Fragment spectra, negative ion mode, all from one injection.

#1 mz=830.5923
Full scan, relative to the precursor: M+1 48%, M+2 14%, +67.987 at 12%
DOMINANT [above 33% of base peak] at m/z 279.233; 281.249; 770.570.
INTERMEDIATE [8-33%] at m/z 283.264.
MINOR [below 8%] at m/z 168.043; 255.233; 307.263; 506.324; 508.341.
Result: Lipid: PC 18:1_18:1 (C44H84NO8P, [M+HCOO]-). It comes off at 9.8 min. Collision energy 25.
Annotated peaks: m/z 279.233 C18H31O2- | m/z 281.249 C18H33O2- | m/z 283.264 C18H35O2- | m/z 770.570 C43H81NO8P- (loss of C2H4O2)

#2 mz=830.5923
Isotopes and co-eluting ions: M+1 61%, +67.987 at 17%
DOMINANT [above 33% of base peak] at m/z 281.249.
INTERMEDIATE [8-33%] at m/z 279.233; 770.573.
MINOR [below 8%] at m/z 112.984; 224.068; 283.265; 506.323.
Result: phosphatidylcholine; PC 18:1_18:1; C44H84NO8P; [M+HCOO]-. It comes off at 10.2 min. Collision energy 25.
Annotated peaks: m/z 279.233 C18H31O2- | m/z 281.249 C18H33O2- | m/z 283.265 C18H35O2-

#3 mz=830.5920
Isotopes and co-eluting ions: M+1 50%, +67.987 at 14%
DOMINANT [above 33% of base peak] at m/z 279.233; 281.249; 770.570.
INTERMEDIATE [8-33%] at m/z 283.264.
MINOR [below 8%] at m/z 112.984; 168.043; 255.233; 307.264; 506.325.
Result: Lipid: PC 18:1_18:1 (C44H84NO8P, [M+HCOO]-). Chain lengths come from the fragments; sn-positions and double-bond positions are open. It comes off at 9.9 min. Collision energy 25.
Annotated peaks: m/z 279.233 C18H31O2- | m/z 281.249 C18H33O2- | m/z 283.264 C18H35O2- | m/z 506.325 C25H49NO7P- | m/z 770.570 C43H81NO8P- (loss of C2H4O2)

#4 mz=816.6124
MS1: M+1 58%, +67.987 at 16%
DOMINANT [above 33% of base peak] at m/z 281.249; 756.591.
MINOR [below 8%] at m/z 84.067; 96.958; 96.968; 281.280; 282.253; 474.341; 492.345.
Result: C45H87NO9P-; most likely C44H86NO7P as [M+HCOO]-. No structure assigned. Class: Glycerophospholipids. It comes off at 10.2 min. Collision energy 25.
Annotated peaks: m/z 281.249 C18H33O2- | m/z 492.345 C25H51NO6P- | m/z 756.591 C43H83NO7P- (loss of C2H4O2)

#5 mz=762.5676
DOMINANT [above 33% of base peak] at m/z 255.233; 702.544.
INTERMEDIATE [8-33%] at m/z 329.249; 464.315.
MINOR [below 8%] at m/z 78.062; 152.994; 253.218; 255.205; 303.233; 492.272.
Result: Ion formula C41H81NO9P-; adduct and structure open. Class: Glycerophospholipids. It comes off at 9.9 min. Collision energy 25.
Annotated peaks: m/z 253.218 C16H29O2- | m/z 255.233 C16H31O2- | m/z 303.233 C20H31O2- | m/z 329.249 C22H33O2- | m/z 464.315 C23H47NO6P- | m/z 702.544 C39H77NO7P- (loss of C2H4O2)

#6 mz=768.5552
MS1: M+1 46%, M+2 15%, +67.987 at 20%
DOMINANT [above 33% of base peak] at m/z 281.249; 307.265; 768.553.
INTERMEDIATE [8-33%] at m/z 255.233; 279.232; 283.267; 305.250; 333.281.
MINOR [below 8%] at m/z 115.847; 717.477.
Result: C43H79NO8P-; most likely C43H80NO8P as [M-H]-. No structure assigned. Class: Glycerophospholipids. It comes off at 10.2 min. Collision energy 25.
Annotated peaks: m/z 255.233 C16H31O2- | m/z 279.232 C18H31O2- | m/z 281.249 C18H33O2- | m/z 307.265 C20H35O2- | m/z 333.281 C22H37O2- | m/z 768.553 C43H79NO8P- (precursor)

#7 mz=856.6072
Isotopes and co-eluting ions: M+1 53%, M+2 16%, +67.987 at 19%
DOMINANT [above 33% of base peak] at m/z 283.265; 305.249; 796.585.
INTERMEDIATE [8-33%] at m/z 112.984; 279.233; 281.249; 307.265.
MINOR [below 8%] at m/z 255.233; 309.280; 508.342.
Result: Fragments are those of a phosphatidylcholine. Mass fits PC 38:3, C46H86NO8P, as [M+HCOO]-. Only the total of carbons and double bonds is known. It comes off at 10.0 min. Collision energy 25.
Annotated peaks: m/z 255.233 C16H31O2- | m/z 279.233 C18H31O2- | m/z 281.249 C18H33O2- | m/z 283.265 C18H35O2- | m/z 305.249 C20H33O2- | m/z 307.265 C20H35O2- | m/z 309.280 C20H37O2- | m/z 508.342 C25H51NO7P- | m/z 796.585 C45H83NO8P- (loss of C2H4O2)

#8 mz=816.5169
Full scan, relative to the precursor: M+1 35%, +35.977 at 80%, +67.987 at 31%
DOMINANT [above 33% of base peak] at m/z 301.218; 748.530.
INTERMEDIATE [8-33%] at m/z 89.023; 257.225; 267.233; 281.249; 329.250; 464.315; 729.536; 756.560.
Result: [M-H+HCOONa]- of PE O-38:6, C43H76NO7P. This ion alone may not settle the call. It comes off at 9.7 min. Collision energy 25.
Annotated peaks: m/z 267.233 C17H31O2- | m/z 281.249 C18H33O2- | m/z 301.218 C20H29O2- | m/z 748.530 C43H75NO7P- (loss of CHNaO2)

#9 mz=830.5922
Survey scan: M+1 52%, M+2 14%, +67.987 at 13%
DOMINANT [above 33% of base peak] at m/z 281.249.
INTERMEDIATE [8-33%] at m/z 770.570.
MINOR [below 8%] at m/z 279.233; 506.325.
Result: Lipid: PC 18:1_18:1 (C44H84NO8P, [M+HCOO]-). Chain lengths come from the fragments; sn-positions and double-bond positions are open. It comes off at 9.7 min. Collision energy 25.
Annotated peaks: m/z 281.249 C18H33O2- | m/z 506.325 C25H49NO7P- | m/z 770.570 C43H81NO8P- (loss of C2H4O2)

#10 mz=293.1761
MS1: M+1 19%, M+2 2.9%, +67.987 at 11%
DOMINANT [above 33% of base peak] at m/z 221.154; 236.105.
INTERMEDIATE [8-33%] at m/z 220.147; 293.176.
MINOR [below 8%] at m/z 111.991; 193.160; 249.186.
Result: Ion formula C17H25O4-; adduct and structure open. It comes off at 10.0 min. Collision energy 25.
Annotated peaks: m/z 193.160 C13H21O- | m/z 220.147 C14H20O2-• | m/z 221.154 C14H21O2- (loss of C3H4O2) | m/z 236.105 C13H16O4-• | m/z 249.186 C16H25O2- (loss of CO2) | m/z 293.176 C17H25O4- (precursor)

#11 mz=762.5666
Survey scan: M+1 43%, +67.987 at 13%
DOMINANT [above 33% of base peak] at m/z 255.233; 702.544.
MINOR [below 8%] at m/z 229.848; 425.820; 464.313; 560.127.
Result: Ion formula C41H81NO9P-; adduct and structure open. Class: Glycerophospholipids. It comes off at 10.2 min. Collision energy 25.
Annotated peaks: m/z 255.233 C16H31O2- | m/z 702.544 C39H77NO7P- (loss of C2H4O2)

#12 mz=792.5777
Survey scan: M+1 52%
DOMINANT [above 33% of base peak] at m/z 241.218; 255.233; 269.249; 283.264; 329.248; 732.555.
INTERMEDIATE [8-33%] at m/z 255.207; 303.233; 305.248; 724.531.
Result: Level 3: PC 33:0 | C41H82NO8P | [M+HCOO]-. It comes off at 10.0 min. Collision energy 25.
Annotated peaks: m/z 241.218 C15H29O2- | m/z 255.233 C16H31O2- | m/z 269.249 C17H33O2- | m/z 283.264 C18H35O2- | m/z 303.233 C20H31O2- | m/z 305.248 C20H33O2- | m/z 329.248 C22H33O2- | m/z 732.555 C40H79NO8P- (loss of C2H4O2)

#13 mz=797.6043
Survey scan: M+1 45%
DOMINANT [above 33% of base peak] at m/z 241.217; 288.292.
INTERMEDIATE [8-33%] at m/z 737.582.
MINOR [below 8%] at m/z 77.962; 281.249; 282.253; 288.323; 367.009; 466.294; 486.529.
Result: No confident match or formula. It comes off at 9.6 min. Collision energy 25.

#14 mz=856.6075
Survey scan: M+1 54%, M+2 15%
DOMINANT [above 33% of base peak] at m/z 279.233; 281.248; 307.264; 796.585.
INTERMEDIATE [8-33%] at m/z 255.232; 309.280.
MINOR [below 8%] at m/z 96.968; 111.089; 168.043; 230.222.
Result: Fragments are those of a phosphatidylcholine. Mass fits PC 38:3, C46H86NO8P, as [M+HCOO]-. Only the total of carbons and double bonds is known. It comes off at 9.9 min. Collision energy 25.
Annotated peaks: m/z 168.043 C4H11NO4P- | m/z 255.232 C16H31O2- | m/z 279.233 C18H31O2- | m/z 281.248 C18H33O2- | m/z 307.264 C20H35O2- | m/z 309.280 C20H37O2- | m/z 796.585 C45H83NO8P- (loss of C2H4O2)

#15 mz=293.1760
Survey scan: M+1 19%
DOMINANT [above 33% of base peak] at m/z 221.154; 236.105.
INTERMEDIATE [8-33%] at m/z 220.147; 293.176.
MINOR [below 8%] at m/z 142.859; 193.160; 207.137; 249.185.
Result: Ion formula C17H25O4-; adduct and structure open. It comes off at 9.9 min. Collision energy 25.
Annotated peaks: m/z 193.160 C13H21O- | m/z 220.147 C14H20O2-• | m/z 221.154 C14H21O2- (loss of C3H4O2) | m/z 236.105 C13H16O4-• | m/z 249.185 C16H25O2- (loss of CO2) | m/z 293.176 C17H25O4- (precursor)

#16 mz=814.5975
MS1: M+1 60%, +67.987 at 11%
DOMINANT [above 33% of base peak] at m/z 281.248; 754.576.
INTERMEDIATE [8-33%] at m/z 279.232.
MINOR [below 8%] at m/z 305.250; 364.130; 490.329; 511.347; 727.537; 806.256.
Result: C45H85NO9P-; most likely C44H84NO7P as [M+HCOO]-. No structure assigned. Class: Glycerophospholipids. It comes off at 10.2 min. Collision energy 25.
Annotated peaks: m/z 279.232 C18H31O2- | m/z 281.248 C18H33O2- | m/z 490.329 C25H49NO6P- | m/z 754.576 C43H81NO7P- (loss of C2H4O2)

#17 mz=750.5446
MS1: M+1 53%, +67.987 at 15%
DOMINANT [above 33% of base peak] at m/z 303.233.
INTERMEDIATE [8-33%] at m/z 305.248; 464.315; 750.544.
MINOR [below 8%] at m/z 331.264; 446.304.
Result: C43H77NO7P-; most likely C43H78NO7P as [M-H]-. No structure assigned. Class: Glycerophospholipids. It comes off at 10.2 min. Collision energy 25.
Annotated peaks: m/z 303.233 C20H31O2- | m/z 305.248 C20H33O2- | m/z 331.264 C22H35O2- | m/z 446.304 C23H45NO5P- | m/z 464.315 C23H47NO6P- | m/z 750.544 C43H77NO7P- (precursor)

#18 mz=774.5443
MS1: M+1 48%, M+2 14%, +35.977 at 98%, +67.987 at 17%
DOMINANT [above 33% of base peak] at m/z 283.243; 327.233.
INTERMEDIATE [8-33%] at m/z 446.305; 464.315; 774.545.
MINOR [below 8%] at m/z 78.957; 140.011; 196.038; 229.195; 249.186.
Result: Ion formula C45H77NO7P-; adduct and structure open. Class: Glycerophospholipids. It comes off at 10.0 min. Collision energy 25.
Annotated peaks: m/z 229.195 C17H25- | m/z 283.243 C21H31- | m/z 327.233 C22H31O2- | m/z 446.305 C23H45NO5P- | m/z 464.315 C23H47NO6P- | m/z 774.545 C45H77NO7P- (precursor)

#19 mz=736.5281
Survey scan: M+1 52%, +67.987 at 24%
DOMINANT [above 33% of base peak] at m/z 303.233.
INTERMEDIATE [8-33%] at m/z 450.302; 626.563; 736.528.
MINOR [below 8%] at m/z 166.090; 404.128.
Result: C42H75NO7P-; most likely C42H76NO7P as [M-H]-. No structure assigned. Class: Glycerophospholipids. It comes off at 9.9 min. Collision energy 25.
Annotated peaks: m/z 303.233 C20H31O2- | m/z 736.528 C42H75NO7P- (precursor)

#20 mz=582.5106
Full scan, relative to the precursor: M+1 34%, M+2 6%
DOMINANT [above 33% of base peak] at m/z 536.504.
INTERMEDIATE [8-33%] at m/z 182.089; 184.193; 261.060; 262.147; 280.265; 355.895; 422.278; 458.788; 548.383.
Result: Ion formula C35H68NO5-; adduct and structure open. Class: Sphingolipids. It comes off at 9.7 min. Collision energy 25.
Annotated peaks: m/z 280.265 C18H34NO- | m/z 536.504 C34H66NO3- (loss of CH2O2)

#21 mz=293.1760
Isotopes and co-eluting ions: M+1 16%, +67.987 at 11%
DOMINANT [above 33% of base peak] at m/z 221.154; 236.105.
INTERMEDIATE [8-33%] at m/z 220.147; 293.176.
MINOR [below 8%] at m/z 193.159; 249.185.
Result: Ion formula C17H25O4-; adduct and structure open. It comes off at 9.7 min. Collision energy 25.
Annotated peaks: m/z 193.159 C13H21O- | m/z 220.147 C14H20O2-• | m/z 221.154 C14H21O2- (loss of C3H4O2) | m/z 236.105 C13H16O4-• | m/z 249.185 C16H25O2- (loss of CO2) | m/z 293.176 C17H25O4- (precursor)

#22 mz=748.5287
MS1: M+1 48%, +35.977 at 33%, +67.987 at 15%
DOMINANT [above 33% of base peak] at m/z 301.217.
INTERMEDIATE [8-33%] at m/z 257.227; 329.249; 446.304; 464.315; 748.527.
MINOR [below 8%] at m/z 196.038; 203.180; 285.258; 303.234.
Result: Ion formula C43H75NO7P-; adduct and structure open. Class: Glycerophospholipids. It comes off at 9.7 min. Collision energy 25.
Annotated peaks: m/z 203.180 C15H23- | m/z 257.227 C19H29- | m/z 301.217 C20H29O2- | m/z 303.234 C20H31O2- | m/z 329.249 C22H33O2- | m/z 446.304 C23H45NO5P- | m/z 464.315 C23H47NO6P- | m/z 748.527 C43H75NO7P- (precursor)

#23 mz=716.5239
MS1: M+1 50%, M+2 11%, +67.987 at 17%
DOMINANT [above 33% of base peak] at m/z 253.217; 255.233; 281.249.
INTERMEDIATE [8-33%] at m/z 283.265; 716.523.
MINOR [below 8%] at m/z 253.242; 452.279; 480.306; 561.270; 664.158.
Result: C39H76NO8P, seen as [M-H]-: PE 34:1. Sum composition; the individual chains are not resolved. Class: phosphatidylethanolamine. It comes off at 10.0 min. Collision energy 25.
Annotated peaks: m/z 253.217 C16H29O2- | m/z 255.233 C16H31O2- | m/z 281.249 C18H33O2- | m/z 452.279 C21H43NO7P- | m/z 716.523 C39H75NO8P- (precursor)

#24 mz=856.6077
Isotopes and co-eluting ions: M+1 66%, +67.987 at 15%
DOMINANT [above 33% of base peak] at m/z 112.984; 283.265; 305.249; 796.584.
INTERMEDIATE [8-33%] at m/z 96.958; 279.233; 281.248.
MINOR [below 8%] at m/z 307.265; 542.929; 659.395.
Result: Level 3: PC 18:0_20:3 | C46H86NO8P | [M+HCOO]-. It comes off at 10.3 min. Collision energy 25.
Annotated peaks: m/z 279.233 C18H31O2- | m/z 281.248 C18H33O2- | m/z 283.265 C18H35O2- | m/z 305.249 C20H33O2- | m/z 796.584 C45H83NO8P- (loss of C2H4O2)

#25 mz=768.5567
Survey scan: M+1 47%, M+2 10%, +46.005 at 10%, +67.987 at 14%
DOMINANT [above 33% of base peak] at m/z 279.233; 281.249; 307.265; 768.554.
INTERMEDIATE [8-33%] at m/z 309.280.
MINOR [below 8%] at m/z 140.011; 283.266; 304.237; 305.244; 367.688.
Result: Fragments are those of a phosphatidylethanolamine. Mass fits PE 18:1_20:2, C43H80NO8P, as [M-H]-. Double-bond positions are not determined. It comes off at 10.0 min. Collision energy 25.
Annotated peaks: m/z 279.233 C18H31O2- | m/z 281.249 C18H33O2- | m/z 307.265 C20H35O2- | m/z 309.280 C20H37O2- | m/z 768.554 C43H79NO8P- (precursor)

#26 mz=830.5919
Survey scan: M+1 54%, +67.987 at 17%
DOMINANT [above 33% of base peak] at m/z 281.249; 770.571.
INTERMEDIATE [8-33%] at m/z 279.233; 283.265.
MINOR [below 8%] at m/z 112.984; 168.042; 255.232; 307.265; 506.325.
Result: Fragments are those of a phosphatidylcholine. Mass fits PC 18:1_18:1, C44H84NO8P, as [M+HCOO]-. Chain lengths come from the fragments; sn-positions and double-bond positions are open. It comes off at 10.1 min. Collision energy 25.
Annotated peaks: m/z 279.233 C18H31O2- | m/z 281.249 C18H33O2- | m/z 283.265 C18H35O2- | m/z 770.571 C43H81NO8P- (loss of C2H4O2)

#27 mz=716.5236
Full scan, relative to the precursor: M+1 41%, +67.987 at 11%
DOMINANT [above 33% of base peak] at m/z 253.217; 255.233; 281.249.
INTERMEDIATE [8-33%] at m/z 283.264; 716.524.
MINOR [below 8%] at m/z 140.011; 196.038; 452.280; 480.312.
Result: Level 3: PE 34:1 | C39H76NO8P | [M-H]-. Sum composition; the individual chains are not resolved. It comes off at 9.9 min. Collision energy 25.
Annotated peaks: m/z 140.011 C2H7NO4P- | m/z 253.217 C16H29O2- | m/z 255.233 C16H31O2- | m/z 281.249 C18H33O2- | m/z 283.264 C18H35O2- | m/z 716.524 C39H75NO8P- (precursor)

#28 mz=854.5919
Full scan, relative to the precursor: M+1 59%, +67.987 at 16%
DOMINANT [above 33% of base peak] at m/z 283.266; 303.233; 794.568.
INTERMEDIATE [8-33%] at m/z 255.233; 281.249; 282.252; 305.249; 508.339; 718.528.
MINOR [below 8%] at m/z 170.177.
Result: Level 3: PC 18:0_20:4 | C46H84NO8P | [M+HCOO]-. It comes off at 9.8 min. Collision energy 25.
Annotated peaks: m/z 255.233 C16H31O2- | m/z 281.249 C18H33O2- | m/z 303.233 C20H31O2- | m/z 305.249 C20H33O2- | m/z 508.339 C25H51NO7P-

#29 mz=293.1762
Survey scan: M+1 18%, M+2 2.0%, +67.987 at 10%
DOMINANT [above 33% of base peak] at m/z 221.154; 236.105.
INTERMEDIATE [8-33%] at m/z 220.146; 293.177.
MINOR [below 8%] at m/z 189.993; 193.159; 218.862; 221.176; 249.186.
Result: Ion formula C17H25O4-; adduct and structure open. It comes off at 10.2 min. Collision energy 25.
Annotated peaks: m/z 193.159 C13H21O- | m/z 220.146 C14H20O2-• | m/z 221.154 C14H21O2- (loss of C3H4O2) | m/z 236.105 C13H16O4-• | m/z 249.186 C16H25O2- (loss of CO2) | m/z 293.177 C17H25O4- (precursor)

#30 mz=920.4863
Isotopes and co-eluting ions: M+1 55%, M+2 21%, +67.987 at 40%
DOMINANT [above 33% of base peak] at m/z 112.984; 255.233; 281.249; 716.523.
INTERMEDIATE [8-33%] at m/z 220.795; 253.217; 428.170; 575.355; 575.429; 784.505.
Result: Unassigned. It comes off at 9.8 min. Collision energy 25.

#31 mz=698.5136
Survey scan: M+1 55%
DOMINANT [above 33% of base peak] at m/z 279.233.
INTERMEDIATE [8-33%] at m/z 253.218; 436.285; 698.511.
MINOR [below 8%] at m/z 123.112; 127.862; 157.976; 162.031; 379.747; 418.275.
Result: C39H73NO7P-; most likely C39H74NO7P as [M-H]-. No structure assigned. Class: Glycerophospholipids. It comes off at 9.7 min. Collision energy 25.
Annotated peaks: m/z 253.218 C16H29O2- | m/z 279.233 C18H31O2- | m/z 698.511 C39H73NO7P- (precursor)

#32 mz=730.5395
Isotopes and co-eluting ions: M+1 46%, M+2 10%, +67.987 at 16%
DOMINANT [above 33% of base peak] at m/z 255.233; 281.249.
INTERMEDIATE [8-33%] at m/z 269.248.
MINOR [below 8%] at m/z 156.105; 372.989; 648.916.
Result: C40H77NO8P-; most likely C40H78NO8P as [M-H]-. No structure assigned. Class: Glycerophospholipids. It comes off at 10.2 min. Collision energy 25.
Annotated peaks: m/z 255.233 C16H31O2- | m/z 269.248 C17H33O2- | m/z 281.249 C18H33O2-

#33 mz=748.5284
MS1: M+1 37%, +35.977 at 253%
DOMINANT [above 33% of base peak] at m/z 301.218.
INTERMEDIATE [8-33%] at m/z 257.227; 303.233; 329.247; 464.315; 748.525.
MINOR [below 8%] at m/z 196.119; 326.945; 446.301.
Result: C43H75NO7P-; most likely C43H76NO7P as [M-H]-. No structure assigned. Class: Glycerophospholipids. It comes off at 9.8 min. Collision energy 25.
Annotated peaks: m/z 257.227 C19H29- | m/z 301.218 C20H29O2- | m/z 303.233 C20H31O2- | m/z 464.315 C23H47NO6P- | m/z 748.525 C43H75NO7P- (precursor)

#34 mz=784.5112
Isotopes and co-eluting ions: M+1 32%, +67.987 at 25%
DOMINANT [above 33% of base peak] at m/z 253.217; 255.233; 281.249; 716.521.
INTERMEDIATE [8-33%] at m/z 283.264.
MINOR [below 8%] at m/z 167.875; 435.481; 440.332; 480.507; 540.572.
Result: [M-H+HCOONa]- of PE 34:1, C39H76NO8P. This ion alone may not settle the call. It comes off at 9.9 min. Collision energy 25.
Annotated peaks: m/z 253.217 C16H29O2- | m/z 255.233 C16H31O2- | m/z 281.249 C18H33O2- | m/z 283.264 C18H35O2- | m/z 540.572 C35H74NO2-

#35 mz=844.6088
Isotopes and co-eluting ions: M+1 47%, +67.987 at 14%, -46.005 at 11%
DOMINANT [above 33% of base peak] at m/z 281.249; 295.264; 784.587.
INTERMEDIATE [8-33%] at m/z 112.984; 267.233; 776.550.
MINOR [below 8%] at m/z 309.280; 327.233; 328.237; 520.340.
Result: Head-group and chain ions give phosphatidylcholine: PC 18:1_19:1, C45H86NO8P, [M+HCOO]-. Chain lengths come from the fragments; sn-positions and double-bond positions are open. It comes off at 10.1 min. Collision energy 25.
Annotated peaks: m/z 267.233 C17H31O2- | m/z 281.249 C18H33O2- | m/z 295.264 C19H35O2- | m/z 309.280 C20H37O2- | m/z 327.233 C22H31O2- | m/z 520.340 C26H51NO7P- | m/z 784.587 C44H83NO8P- (loss of C2H4O2)

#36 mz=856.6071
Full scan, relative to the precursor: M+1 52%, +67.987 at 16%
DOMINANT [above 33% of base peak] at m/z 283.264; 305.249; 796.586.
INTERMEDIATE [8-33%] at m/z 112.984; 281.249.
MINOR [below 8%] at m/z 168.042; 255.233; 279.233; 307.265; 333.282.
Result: Level 3: PC 18:0_20:3 | C46H86NO8P | [M+HCOO]-. It comes off at 10.1 min. Collision energy 25.
Annotated peaks: m/z 279.233 C18H31O2- | m/z 283.264 C18H35O2- | m/z 305.249 C20H33O2- | m/z 307.265 C20H35O2- | m/z 796.586 C45H83NO8P- (loss of C2H4O2)

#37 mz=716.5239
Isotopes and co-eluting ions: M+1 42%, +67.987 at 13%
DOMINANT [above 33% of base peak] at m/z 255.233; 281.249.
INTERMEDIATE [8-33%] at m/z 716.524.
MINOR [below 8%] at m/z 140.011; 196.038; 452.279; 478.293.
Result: phosphatidylethanolamine; PE 16:0_18:1; C39H76NO8P; [M-H]-. Chain lengths come from the fragments; sn-positions and double-bond positions are open. It comes off at 9.7 min. Collision energy 25.
Annotated peaks: m/z 140.011 C2H7NO4P- | m/z 255.233 C16H31O2- | m/z 281.249 C18H33O2- | m/z 716.524 C39H75NO8P- (precursor)

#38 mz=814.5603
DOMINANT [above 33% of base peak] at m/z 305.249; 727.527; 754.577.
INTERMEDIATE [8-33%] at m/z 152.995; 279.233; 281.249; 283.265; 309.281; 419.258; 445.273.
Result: Ion formula C44H81NO10P-; adduct and structure open. Class: Glycerophospholipids. It comes off at 9.7 min. Collision energy 25.
Annotated peaks: m/z 152.995 C3H6O5P- | m/z 279.233 C18H31O2- | m/z 281.249 C18H33O2- | m/z 283.265 C18H35O2- | m/z 305.249 C20H33O2- | m/z 309.281 C20H37O2- | m/z 419.258 C28H35O3- | m/z 727.527 C41H76O8P- (loss of C3H5NO2)

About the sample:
Species: Homo sapiens
Instrument: Thermo Q Exactive Orbitrap
Medium: DMEM with 10% fetal bovine serum
Genotype: STBD1 knockdown (shSTBD1)
Method: negative ion mode
Strain: RCC4
Material: renal cancer cells
Extract: methanol-chloroform lipid extraction
Title: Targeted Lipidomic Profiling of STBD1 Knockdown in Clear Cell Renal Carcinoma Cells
